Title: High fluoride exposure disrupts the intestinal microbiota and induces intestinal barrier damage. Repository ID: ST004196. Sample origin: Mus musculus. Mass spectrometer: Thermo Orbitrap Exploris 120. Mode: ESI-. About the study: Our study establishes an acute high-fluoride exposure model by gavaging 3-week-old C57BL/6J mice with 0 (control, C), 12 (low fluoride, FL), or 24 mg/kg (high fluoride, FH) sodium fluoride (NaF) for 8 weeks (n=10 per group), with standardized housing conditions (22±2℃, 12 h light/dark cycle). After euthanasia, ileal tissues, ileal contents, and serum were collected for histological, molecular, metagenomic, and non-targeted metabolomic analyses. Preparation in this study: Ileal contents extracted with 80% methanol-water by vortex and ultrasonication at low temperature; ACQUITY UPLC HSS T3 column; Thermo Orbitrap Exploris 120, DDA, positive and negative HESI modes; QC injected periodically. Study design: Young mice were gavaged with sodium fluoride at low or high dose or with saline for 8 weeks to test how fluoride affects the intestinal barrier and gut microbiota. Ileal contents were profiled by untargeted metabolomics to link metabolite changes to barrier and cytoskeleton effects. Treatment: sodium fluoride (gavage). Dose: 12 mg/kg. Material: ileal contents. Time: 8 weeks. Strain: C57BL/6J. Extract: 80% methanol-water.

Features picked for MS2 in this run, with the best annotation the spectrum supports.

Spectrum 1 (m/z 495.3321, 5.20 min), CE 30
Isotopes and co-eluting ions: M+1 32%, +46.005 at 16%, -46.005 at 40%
(55.0318;3)
(96.9598;9)
(152.9965;6)
(281.2497;2)
(302.2844;1)
(305.7845;1)
(353.0931;1)
(437.2645;3)
(449.3264;100) C27H45O5- (CH2O2 lost)
(449.4981;1)
(450.3315;4)
(451.3399;2)
(460.4572;1)
(477.3183;1)
Annotation: The ion is C28H47O7-. Likely class: Steroids and steroid derivatives.

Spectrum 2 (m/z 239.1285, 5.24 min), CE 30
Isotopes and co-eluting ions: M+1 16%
(101.0606;6) C5H9O2- (C8H10O2 lost)
(109.0660;2)
(111.0814;1)
(154.0632;28) C8H10O3-•
(167.1439;9) C11H19O- (C2O3 lost)
(182.0583;3)
(195.1386;100) C12H19O2- (CO2 lost)
(196.1417;1)
(223.0289;1)
(239.1290;3) precursor
Annotation: Likely formula C13H20O4 ([M-H]-, ion C13H19O4-).
Possible structures for C13H20O4 [M-H]- (probability): CC(C)CC(=O)C1=C(O)C(CC(C)C)OC1=O (7%) | CC(C)(C)C(=O)C1(O)OC(=O)C=C1C(C)(C)C (in silico) (7%) | something else (86%)

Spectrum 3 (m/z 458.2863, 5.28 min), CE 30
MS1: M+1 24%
(104.0350;22) C3H6NO3-
(144.0776;5) C5H10N3O2-
(180.0663;7) C9H10NO3-
(226.2164;13) C14H28NO-
(283.2382;15) C16H31N2O2- (C6H9NO5 lost)
(323.2334;12) C18H31N2O3- (C4H9NO4 lost)
(341.2436;14) C18H33N2O4- (C4H7NO3 lost)
(354.2743;11)
(366.2750;49) C20H36N3O3- (C2H4O4 lost)
(371.2525;10)
(384.2844;11)
(398.2651;100) C20H36N3O5- (C2H4O2 lost)
(410.2657;6) C21H36N3O5- (CH4O2 lost)
(428.2755;45) C21H38N3O6- (CH2O lost)
Annotation: The ion is C22H40N3O7-.

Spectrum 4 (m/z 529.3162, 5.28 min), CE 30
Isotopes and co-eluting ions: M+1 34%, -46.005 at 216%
(80.9653;3)
(96.9598;3)
(483.1701;3)
(483.3106;100) C30H43O5- (CH2O2 lost)
(484.3130;4)
(485.2822;3)
Annotation: The ion is C31H45O7-.

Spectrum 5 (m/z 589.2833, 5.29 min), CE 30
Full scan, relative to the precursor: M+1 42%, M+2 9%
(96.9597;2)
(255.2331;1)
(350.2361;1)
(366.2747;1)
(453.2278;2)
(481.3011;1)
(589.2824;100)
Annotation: No annotation.

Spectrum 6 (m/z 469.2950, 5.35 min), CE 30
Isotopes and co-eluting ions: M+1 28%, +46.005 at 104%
(96.0090;1)
(152.9954;1)
(185.0560;1)
(241.2164;4) C15H29O2-
(283.2382;1)
(395.2277;1)
(395.2943;19) C27H39O2- (C2H2O3 lost)
(396.2985;1)
(407.2946;1) C28H39O2- (CH2O3 lost)
(439.2839;8) C28H39O4- (CH2O lost)
(469.2952;100) precursor
Annotation: Likely formula C29H42O5 ([M-H]-, ion C29H41O5-).
Possible structures for C29H42O5 [M-H]- (probability): CC(=CCCC(C)C1CCC2(C)C3CCC45OCC3(C(=O)CC12C)C4CCC(=O)C5C)C(=O)O (40%) | something else (60%)

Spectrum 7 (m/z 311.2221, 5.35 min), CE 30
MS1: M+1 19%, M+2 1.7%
(129.0917;5) C7H13O2- (C11H18O2 lost)
(139.1126;5) C9H15O- (C9H16O3 lost)
(155.1072;2) C9H15O2- (C9H16O2 lost)
(171.1023;29) C9H15O3- (C9H16O lost)
(181.1230;3) C11H17O2- (C7H14O2 lost)
(185.1179;5) C10H17O3- (C8H14O lost)
(193.1226;2) C12H17O2- (C6H14O2 lost)
(197.1179;8) C11H17O3- (C7H14O lost)
(199.1335;5) C11H19O3- (C7H12O lost)
(201.1128;6) C10H17O4- (C8H14 lost)
(211.1335;18) C12H19O3- (C6H12O lost)
(275.2006;4) C18H27O2- (2 H2O lost)
(293.2114;30) C18H29O3- (H2O lost)
(311.2220;100) precursor
Annotation: The ion is C18H31O4-.

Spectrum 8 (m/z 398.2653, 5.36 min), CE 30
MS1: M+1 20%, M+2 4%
(70.0297;3)
(73.0406;5) C2H5N2O-
(96.0089;27) C4H2NO2-
(113.0355;2)
(114.0194;41) C4H4NO3-
(131.0459;17) C4H7N2O3-
(144.0775;1)
(283.2382;100) C16H31N2O2- (C4H5NO3 lost)
(284.2425;1)
(380.2545;4) C20H34N3O4- (H2O lost)
(398.2650;34) precursor
Annotation: The ion is C20H36N3O5-.

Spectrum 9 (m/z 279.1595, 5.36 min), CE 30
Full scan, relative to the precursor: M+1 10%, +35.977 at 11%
(72.9930;12) C2HO3-
(96.9598;3)
(134.8942;15)
(136.8915;9)
(205.1590;2) C14H21O- (C2H2O3 lost)
(233.1543;51) C15H21O2- (CH2O2 lost)
(235.1693;12) C15H23O2- (CO2 lost)
(237.2220;22)
(241.7925;12)
(242.7923;7)
(243.7902;30)
(261.1490;39) C16H21O3- (H2O lost)
(262.1518;2)
(279.1596;100) precursor
Annotation: The ion is C16H23O4-.

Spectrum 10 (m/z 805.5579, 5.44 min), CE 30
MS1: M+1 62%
(255.2332;1) C16H31O2-
(281.2473;2) C18H33O2-
(282.2522;1)
(391.2843;7) C24H39O4-
(392.2876;1)
(413.2650;2)
(805.5576;100) precursor
Annotation: The ion is C48H78NaO8-. This ion alone may not settle the call.

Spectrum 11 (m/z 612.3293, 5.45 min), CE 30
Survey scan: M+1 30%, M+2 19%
(116.9280;5)
(152.9957;4)
(168.0428;2)
(224.0688;29) C7H15NO5P-
(229.1958;6) C17H25-
(242.0789;9) C7H17NO6P-
(247.8868;2)
(249.1859;2)
(283.2424;44) C21H31-
(327.2319;100) C22H31O2-
(328.2349;3)
(465.3018;3)
(552.3079;33) C29H47NO7P- (C2H4O2 lost)
(567.1376;2)
Annotation: [M+HCOO]- of LPC 22:6, C30H50NO7P (rule-based lipid annotation).

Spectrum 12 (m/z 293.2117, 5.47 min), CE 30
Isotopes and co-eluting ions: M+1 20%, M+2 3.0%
(96.9599;13)
(121.1020;9) C9H13- (C9H16O3 lost)
(171.1022;11) C9H15O3- (C9H14 lost)
(183.1386;17) C11H19O2- (C7H10O lost)
(211.1331;5) C12H19O3- (C6H10 lost)
(220.1459;2)
(221.1541;9) C14H21O2- (C4H8O lost)
(223.1696;2)
(231.2111;5) C17H27- (CH2O3 lost)
(235.1699;61) C15H23O2- (C3H6O lost)
(236.1052;7)
(275.2010;100) C18H27O2- (H2O lost)
(276.2049;4)
(293.2130;69) precursor
Annotation: The ion is C18H29O3-.

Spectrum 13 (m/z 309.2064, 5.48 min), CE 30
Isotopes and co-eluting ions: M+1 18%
(83.0501;12) C5H7O-
(137.0969;34) C9H13O- (C9H16O3 lost)
(153.0918;5) C9H13O2- (C9H16O2 lost)
(155.1073;41) C9H15O2- (C9H14O2 lost)
(171.1023;37) C9H15O3- (C9H14O lost)
(193.1228;26) C12H17O2- (C6H12O2 lost)
(199.8507;5)
(209.1186;4)
(211.1340;6) C12H19O3- (C6H10O lost)
(247.2068;12) C17H27O- (CH2O3 lost)
(263.2014;8) C17H27O2- (CH2O2 lost)
(265.2172;5) C17H29O2- (CO2 lost)
(291.1960;100) C18H27O3- (H2O lost)
(309.2067;41) precursor
Annotation: The ion is C18H29O4-. Likely class: Fatty Acyls.

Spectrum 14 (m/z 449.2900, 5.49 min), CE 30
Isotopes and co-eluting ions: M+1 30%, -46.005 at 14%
(78.9587;1)
(124.0074;3)
(152.9961;3)
(391.2833;2)
(403.2846;100) C25H39O4- (CH2O2 lost)
(403.3404;2)
(404.2901;5)
(421.2960;3)
(431.3148;1)
Annotation: The ion is C26H41O6-.

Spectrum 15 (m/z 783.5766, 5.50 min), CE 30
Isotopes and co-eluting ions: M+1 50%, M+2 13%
(391.2836;100) C24H39O4-
(392.2872;5)
Annotation: The ion is C48H79O8-.

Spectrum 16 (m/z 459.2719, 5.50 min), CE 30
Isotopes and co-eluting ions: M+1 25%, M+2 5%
(51.0312;3)
(99.9253;1)
(100.9335;2)
(116.9284;1)
(391.2842;100) C24H39O4- (CHNaO2 lost)
(392.2884;3)
(413.2673;2)
(459.2710;80) precursor
Annotation: The ion is C25H40NaO6-. This ion alone may not settle the call.

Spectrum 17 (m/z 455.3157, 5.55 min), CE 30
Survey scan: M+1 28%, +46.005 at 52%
(395.2933;1)
(411.3265;1) C28H43O2- (CO2 lost)
(455.3149;100) precursor
Annotation: The ion is C29H43O4-.

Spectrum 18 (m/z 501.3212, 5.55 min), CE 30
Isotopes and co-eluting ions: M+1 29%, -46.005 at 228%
(116.9284;2)
(175.0492;1)
(305.2459;3)
(455.3155;100) C29H43O4- (CH2O2 lost)
(456.3188;4)
(501.3203;11) precursor
Annotation: The ion is C30H45O6-.

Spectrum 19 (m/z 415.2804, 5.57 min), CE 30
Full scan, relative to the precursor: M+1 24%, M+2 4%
(74.0247;23) C2H4NO2-
(87.0562;13) C3H7N2O-
(99.0562;29) C4H7N2O-
(104.0352;13) C3H6NO3-
(116.0352;8) C4H6NO3-
(117.0667;11) C4H9N2O2-
(129.0667;25) C5H9N2O2-
(141.0667;71) C6H9N2O2-
(159.0773;18) C6H11N2O3-
(173.0564;60) C6H9N2O4-
(328.2487;16) C18H34NO4- (C3H5NO2 lost)
(367.2591;11) C20H35N2O4- (CH4O2 lost)
(385.2697;100) C20H37N2O5- (CH2O lost)
(415.2803;62) precursor
Annotation: Likely formula C21H40N2O6 ([M-H]-, ion C21H39N2O6-).
Possible structures for C21H40N2O6 [M-H]- (probability): CCCCCCCCCCCCCC(O)CC(=O)NCC(=O)NC(CO)C(=O)O (in silico) (15%) | CC(C)CCCCCCCCCCC(O)CC(=O)NCC(=O)NC(CO)C(=O)O (in silico) (3%) | something else (82%)

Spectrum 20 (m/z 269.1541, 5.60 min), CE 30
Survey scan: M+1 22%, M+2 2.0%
(62.9639;1)
(107.0500;23) C7H7O- (C11H14O lost)
(149.0969;22) C10H13O- (C8H8O lost)
(269.1541;100) precursor
Annotation: Likely formula C18H22O2 ([M-H]-, ion C18H21O2-).

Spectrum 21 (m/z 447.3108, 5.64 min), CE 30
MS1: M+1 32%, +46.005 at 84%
(80.9650;2)
(124.0071;2)
(311.2949;1) C20H39O2- (C7H4O3 lost)
(347.2575;5) C22H35O3- (C5H8O2 lost)
(348.2607;1)
(365.2690;2) C22H37O4- (C5H6O lost)
(383.2951;3) C26H39O2- (CH2O2 + H2O lost)
(385.3097;9) C26H41O2- (CH2O3 lost)
(403.3208;7) C26H43O3- (CO2 lost)
(447.3103;100) precursor
Annotation: The ion is C27H43O5-.

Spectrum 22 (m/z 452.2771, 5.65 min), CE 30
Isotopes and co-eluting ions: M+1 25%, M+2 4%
(78.9589;1)
(140.0116;2)
(196.0376;13) C5H11NO5P-
(197.0411;3)
(214.0481;2)
(255.2323;62) C16H31O2- (C5H12NO5P lost)
(256.2356;100)
(407.2793;6)
(452.2767;1) precursor
Annotation: Lipid: LPE 16:0 (C21H44NO7P, [M-H]-).

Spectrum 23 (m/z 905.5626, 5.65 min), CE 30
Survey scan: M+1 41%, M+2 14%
(196.0379;9) C5H11NO5P-
(214.0481;2)
(255.2324;100) C16H31O2-
(256.2361;5)
(452.2771;60) C21H43NO7P-
(453.2817;3)
(905.5714;1) precursor
Annotation: The ion is C42H87N2O14P2-.

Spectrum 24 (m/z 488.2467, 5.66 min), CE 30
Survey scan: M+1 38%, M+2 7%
(84.0454;20) C4H6NO-
(93.0708;15) C7H9-
(128.0351;25) C5H6NO3-
(133.1026;6) C10H13-
(135.1187;4)
(162.0226;100) C5H8NO3S-
(196.1140;2)
(281.2285;3)
(334.3732;3)
Annotation: Likely formula C27H39NO5S ([M-H]-, ion C27H38NO5S-).
Possible structures for C27H39NO5S [M-H]- (probability): CCC=CCC=CCC=CCC=CCC=CCC=CC(CC(=O)O)SCC(NC(C)=O)C(=O)O (in silico) (15%) | CCC=CCC=CCC=CCC=CCC=CC=CC(CCC(=O)O)SCC(NC(C)=O)C(=O)O (in silico) (3%) | something else (82%)

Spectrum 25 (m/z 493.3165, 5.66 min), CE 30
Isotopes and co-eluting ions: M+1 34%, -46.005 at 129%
(78.9591;6)
(80.9651;24)
(96.9600;24)
(125.9266;5)
(152.9954;28)
(194.7824;5)
(260.7461;6)
(279.2322;20) C18H31O2-
(348.8454;4)
(433.3088;6)
(435.2619;31)
(447.3099;100) C27H43O5- (CH2O2 lost)
Annotation: The ion is C28H45O7-. Likely class: Steroids and steroid derivatives.

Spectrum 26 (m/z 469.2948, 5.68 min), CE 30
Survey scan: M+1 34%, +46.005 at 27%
(60.9930;4) CHO3-
(87.0450;1) C4H7O2-
(116.9280;1)
(221.0845;1)
(241.2168;3) C15H29O2-
(325.2506;2)
(395.2956;1) C27H39O2- (C2H2O3 lost)
(407.2945;14) C28H39O2- (CH2O3 lost)
(408.2973;1)
(425.3050;11) C28H41O3- (CO2 lost)
(426.3065;1)
(469.2950;100) precursor
Annotation: The ion is C29H41O5-.

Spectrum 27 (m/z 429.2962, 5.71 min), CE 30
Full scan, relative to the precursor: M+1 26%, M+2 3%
(74.0247;19) C2H4NO2-
(87.0562;10) C3H7N2O-
(99.0562;25) C4H7N2O-
(104.0350;11) C3H6NO3-
(117.0667;9) C4H9N2O2-
(129.0667;21) C5H9N2O2-
(141.0666;64) C6H9N2O2-
(159.0773;19) C6H11N2O3-
(173.0564;56) C6H9N2O4-
(324.2538;7) C19H34NO3- (C3H7NO3 lost)
(342.2636;14) C19H36NO4- (C3H5NO2 lost)
(381.2746;9) C21H37N2O4- (CH4O2 lost)
(399.2852;100) C21H39N2O5- (CH2O lost)
(429.2958;72) precursor
Annotation: Likely formula C22H42N2O6 ([M-H]-, ion C22H41N2O6-). Likely class: Carboxylic acids and derivatives.
Possible structures for C22H42N2O6 [M-H]- (probability): N-3-hydroxy-13-methyl-hexadecanoyl glycyl-serine, CC(C)CCCCCCCCCCCC(O)CC(=O)NCC(=O)NC(CO)C(=O)O (24%) | CCCCCCCCCCCCCCC(O)CC(=O)NCC(=O)NC(CO)C(=O)O (in silico) (8%) | something else (68%)

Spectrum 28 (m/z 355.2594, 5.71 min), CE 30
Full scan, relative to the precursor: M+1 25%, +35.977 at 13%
(88.0402;65) C3H6NO2-
(101.0718;23) C4H9N2O-
(116.9283;2)
(124.0066;1)
(145.0616;7) C5H9N2O3-
(226.2180;1)
(240.2332;1)
(266.2119;22) C16H28NO2- (C3H7NO2 lost)
(266.2469;1)
(283.2391;1)
(309.3159;2)
(311.2696;22) C18H35N2O2- (CO2 lost)
(337.2505;2)
(355.2601;100) precursor
Annotation: The ion is C19H35N2O4-. Likely class: Carboxylic acids and derivatives.

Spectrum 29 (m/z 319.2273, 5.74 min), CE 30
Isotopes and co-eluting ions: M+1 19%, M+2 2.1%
(59.0137;28) C2H3O2-
(97.0657;12) C6H9O-
(113.0971;18) C7H13O-
(121.1020;18) C9H13- (C11H18O3 lost)
(141.0555;35)
(175.1488;36) C13H19- (C7H12O3 lost)
(177.1644;28) C13H21- (C7H10O3 lost)
(199.8511;14)
(203.1804;19) C15H23- (C5H8O3 lost)
(207.1387;11)
(219.1387;45) C14H19O2- (C6H12O lost)
(257.2270;66) C19H29- (CH2O3 lost)
(301.2168;80) C20H29O2- (H2O lost)
(319.2279;100) precursor
Annotation: Level 3: C20H32O3 | [M-H]- | FA 20:4;O or isomer. Only the carbons, unsaturation and extra oxygens of the chain are known.

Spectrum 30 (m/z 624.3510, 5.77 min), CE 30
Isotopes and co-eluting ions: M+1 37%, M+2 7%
(78.9589;19) O3P-
(100.9334;1)
(116.9283;1)
(128.0099;3)
(140.0115;100) C2H7NO4P-
(152.9955;3)
(178.8836;2)
(196.8951;1)
(339.3262;5) C22H43O2-
(520.1874;1)
(563.2978;8) C27H48O10P- (C2H7NO lost)
(564.4072;2)
(624.3504;74) precursor
Annotation: Tentative composition C29H55NO11P-.

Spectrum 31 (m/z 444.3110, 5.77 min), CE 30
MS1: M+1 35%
(91.0547;2)
(100.9337;1)
(147.0450;8) C9H7O2-
(160.8432;1)
(164.0713;59) C9H10NO2-
(165.0752;1)
(248.2374;2) C17H30N- (C10H12O4 lost)
(276.1319;1)
(278.2491;4) C18H32NO- (C9H10O3 lost)
(296.2584;10) C18H34NO2- (C9H8O2 lost)
(323.1523;3)
(351.1450;4)
(353.1642;1)
(444.3107;100) precursor
Annotation: Likely formula C27H43NO4 ([M-H]-, ion C27H42NO4-).

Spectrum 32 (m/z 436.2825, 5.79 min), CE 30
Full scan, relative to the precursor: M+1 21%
(78.9589;6) O3P-
(116.9284;1)
(140.0115;13) C2H7NO4P-
(152.9957;2) C3H6O5P-
(196.0375;34) C5H11NO5P-
(239.2376;11) C16H31O- (C5H12NO5P lost)
(375.2296;7) C19H36O5P- (C2H7NO lost)
(393.2404;1)
(436.2815;100) precursor
Annotation: The ion is C21H43NO6P-. Likely class: Glycerophospholipids.

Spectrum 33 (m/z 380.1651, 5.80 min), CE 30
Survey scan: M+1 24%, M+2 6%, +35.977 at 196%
(99.9258;17)
(101.9417;6)
(153.9722;6)
(332.1420;8)
(334.1594;13) C25H20N- (CH2O2 lost)
(342.1267;4)
(344.1434;7) C26H18N- (2 H2O lost)
(347.6632;3)
(350.1543;25) C25H20NO- (CH2O lost)
(360.1383;44)
(362.1538;84) C26H20NO- (H2O lost)
(376.1343;7)
(378.1490;31)
(380.1645;100) precursor
Annotation: Level 4: C26H22NO2-.
